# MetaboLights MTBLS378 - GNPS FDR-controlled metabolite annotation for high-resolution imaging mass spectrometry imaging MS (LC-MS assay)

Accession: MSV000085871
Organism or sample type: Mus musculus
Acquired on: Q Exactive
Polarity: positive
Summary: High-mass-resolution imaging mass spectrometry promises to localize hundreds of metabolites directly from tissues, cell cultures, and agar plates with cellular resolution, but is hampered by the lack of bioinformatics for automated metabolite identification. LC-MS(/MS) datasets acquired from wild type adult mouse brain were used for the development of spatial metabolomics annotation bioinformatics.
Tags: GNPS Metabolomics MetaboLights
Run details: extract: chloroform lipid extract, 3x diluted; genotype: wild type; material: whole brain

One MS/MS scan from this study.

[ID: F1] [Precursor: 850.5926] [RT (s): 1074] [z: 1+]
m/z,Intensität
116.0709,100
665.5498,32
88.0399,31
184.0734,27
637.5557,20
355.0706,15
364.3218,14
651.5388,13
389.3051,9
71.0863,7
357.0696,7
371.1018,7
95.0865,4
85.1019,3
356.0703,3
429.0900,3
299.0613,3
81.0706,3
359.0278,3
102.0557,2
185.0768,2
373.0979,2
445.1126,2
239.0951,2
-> No confident match or formula.
